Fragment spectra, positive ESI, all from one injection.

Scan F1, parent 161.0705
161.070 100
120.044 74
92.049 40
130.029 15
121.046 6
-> Ion formula C9H9N2O+; adduct and structure open. Likely class: Diazanaphthalenes. RT = 2.5 min.
Peaks: m/z 92.049 C6H6N+ loss of C3H3NO; m/z 120.044 C7H6NO+ loss of C2H3N; m/z 161.070 C9H9N2O+ (precursor)

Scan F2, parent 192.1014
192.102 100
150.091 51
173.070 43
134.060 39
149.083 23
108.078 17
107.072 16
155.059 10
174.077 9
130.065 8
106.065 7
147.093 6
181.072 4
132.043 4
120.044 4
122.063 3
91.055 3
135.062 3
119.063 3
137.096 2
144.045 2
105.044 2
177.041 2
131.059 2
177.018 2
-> Ion formula C11H14NO2+; adduct and structure open. RT = 2.4 min.
Peaks: m/z 106.065 C7H8N+ loss of C4H6O2; m/z 107.072 C7H9N+•; m/z 120.044 C7H6NO+ loss of C4H8O; m/z 130.065 C9H8N+ loss of C2H6O2; m/z 132.043 C8H6NO+ loss of C3H8O; m/z 134.060 C8H8NO+ loss of C3H6O; m/z 137.096 C9H13O+ loss of C2HNO; m/z 144.045 C9H6NO+ loss of C2H8O; m/z 149.083 C9H11NO+•; m/z 150.091 C9H12NO+ loss of C2H2O; m/z 192.102 C11H14NO2+ (precursor)

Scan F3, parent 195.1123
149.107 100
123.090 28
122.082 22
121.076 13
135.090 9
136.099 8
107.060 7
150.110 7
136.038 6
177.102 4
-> C10H15N2O2+; most likely C10H14N2O2 as [M+H]+. No structure assigned. Likely class: Diazines. RT = 2.6 min.
Peaks: m/z 107.060 C6H7N2+ loss of C4H8O2; m/z 121.076 C7H9N2+ loss of C3H6O2; m/z 135.090 C8H11N2+ loss of C2H4O2; m/z 136.038 C7H6NO2+ loss of C3H9N; m/z 149.107 C9H13N2+ loss of CH2O2; m/z 177.102 C10H13N2O+ loss of H2O
Structure candidates for C10H14N2O2 [M+H]+, most likely first: 4-(5,6-dimethylpyrazin-2-yl)butanoic acid, Cc1ncc(CCCC(=O)O)nc1C, p=10%; Cc1cnc(C)c(CCCC(=O)O)n1 (in silico), p=7%; Cc1cnc(CCCC(=O)O)c(C)n1 (in silico), p=4%; something else, p=79%

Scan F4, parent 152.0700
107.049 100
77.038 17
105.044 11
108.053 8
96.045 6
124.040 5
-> Ion formula C8H10NO2+; adduct and structure open. RT = 0.6 min.
Peaks: m/z 77.038 C6H5+ loss of C2H5NO2; m/z 107.049 C7H7O+ loss of CH3NO; m/z 124.040 C6H6NO2+ loss of C2H4

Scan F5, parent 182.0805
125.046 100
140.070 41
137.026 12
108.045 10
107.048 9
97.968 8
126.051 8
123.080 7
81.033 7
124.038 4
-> C9H12NO3+; most likely C9H11NO3 as [M+H]+. No structure assigned. RT = 1.2 min.
Peaks: m/z 81.033 C5H5O+; m/z 107.048 C7H7O+ loss of C2H5NO2; m/z 108.045 C6H6NO+ loss of C3H6O2; m/z 124.038 C6H6NO2+ loss of C3H6O; m/z 125.046 C6H7NO2+•; m/z 140.070 C7H10NO2+ loss of C2H2O

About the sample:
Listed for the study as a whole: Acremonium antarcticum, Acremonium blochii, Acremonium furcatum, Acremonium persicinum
Mass spectrometer: impact HD
Study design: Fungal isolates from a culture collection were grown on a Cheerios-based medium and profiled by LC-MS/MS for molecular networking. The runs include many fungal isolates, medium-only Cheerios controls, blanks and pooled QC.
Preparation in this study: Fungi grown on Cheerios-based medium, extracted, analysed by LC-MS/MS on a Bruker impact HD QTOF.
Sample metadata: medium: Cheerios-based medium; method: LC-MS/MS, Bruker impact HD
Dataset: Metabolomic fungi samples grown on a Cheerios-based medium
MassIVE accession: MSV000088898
